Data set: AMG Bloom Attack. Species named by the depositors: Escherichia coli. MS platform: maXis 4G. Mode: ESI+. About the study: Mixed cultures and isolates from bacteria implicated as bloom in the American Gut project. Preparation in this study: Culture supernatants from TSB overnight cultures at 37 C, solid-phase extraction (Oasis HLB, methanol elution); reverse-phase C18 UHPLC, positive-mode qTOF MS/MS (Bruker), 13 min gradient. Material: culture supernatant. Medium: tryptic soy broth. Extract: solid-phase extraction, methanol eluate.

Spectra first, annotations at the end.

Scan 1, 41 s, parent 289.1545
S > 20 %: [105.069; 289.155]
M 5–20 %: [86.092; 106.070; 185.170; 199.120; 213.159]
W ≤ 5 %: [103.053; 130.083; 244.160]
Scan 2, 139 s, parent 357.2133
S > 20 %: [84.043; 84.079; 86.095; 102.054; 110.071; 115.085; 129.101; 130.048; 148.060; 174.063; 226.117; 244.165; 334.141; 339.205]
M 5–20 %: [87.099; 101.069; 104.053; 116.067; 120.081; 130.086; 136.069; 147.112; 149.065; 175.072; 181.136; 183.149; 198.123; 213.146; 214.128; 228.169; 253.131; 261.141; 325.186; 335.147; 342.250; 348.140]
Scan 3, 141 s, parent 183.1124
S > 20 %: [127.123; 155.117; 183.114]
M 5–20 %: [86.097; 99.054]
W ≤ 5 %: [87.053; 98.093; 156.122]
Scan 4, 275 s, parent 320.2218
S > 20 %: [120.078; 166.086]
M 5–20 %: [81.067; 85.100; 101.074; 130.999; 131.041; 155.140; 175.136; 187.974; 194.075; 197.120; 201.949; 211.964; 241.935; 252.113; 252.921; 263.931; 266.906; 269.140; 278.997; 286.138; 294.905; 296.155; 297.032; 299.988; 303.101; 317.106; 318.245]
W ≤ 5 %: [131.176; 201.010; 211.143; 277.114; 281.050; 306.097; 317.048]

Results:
1 (289.1545): Ion formula C16H21N2O3+; adduct and structure open.
Fragment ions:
  103.053 C8H7+
  105.069 C8H9+
  289.155 precursor
2 (357.2133): Ion C16H29N4O5+, likely [M+H]+ of C16H28N4O5; structure open.
Fragment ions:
  84.043 C4H6NO+
  84.079 C5H10N+
  86.095 C5H12N+
  101.069 C4H9N2O+
  102.054 C4H8NO2+
  110.071 C5H8N3+
  115.085 C5H11N2O+
  120.081 C8H10N+
  129.101 C6H13N2O+
  130.086 C6H12NO2+
  147.112 C6H15N2O2+
  148.060 C5H10NO4+
  175.072 C6H11N2O4+
  183.149 C10H19N2O+
  198.123 C9H16N3O2+
  226.117 C10H16N3O3+
  228.169 C11H22N3O2+
  244.165 C11H22N3O3+
  261.141 C11H21N2O5+ loss of C5H8N2
  325.186 C15H25N4O4+ loss of CH4O
  339.205 C16H27N4O4+ loss of H2O
3 (183.1124): Ion formula C9H15N2O2+; adduct and structure open.
Fragment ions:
  86.097 C5H12N+ loss of C4H3NO2
  99.054 C4H7N2O+ loss of C5H8O
  127.123 C7H15N2+ loss of C2O2
  155.117 C8H15N2O+ loss of CO
  183.114 precursor
4 (320.2218): Ion C19H30NO3+, likely [M+H]+ of C19H29NO3; structure open. Likely class: Carboxylic acids and derivatives.
Fragment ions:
  85.100 C6H13+
  166.086 C9H12NO2+
Ranked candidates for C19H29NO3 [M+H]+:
  0.14 Phe-C10:0, CCCCCCCCCC(=O)NC(Cc1ccccc1)C(=O)O
  0.04 2-(3,7-dimethyloctanoylamino)-3-phenylpropanoic acid, CC(C)CCCC(C)CC(=O)NC(Cc1ccccc1)C(=O)O
  0.82 not listed
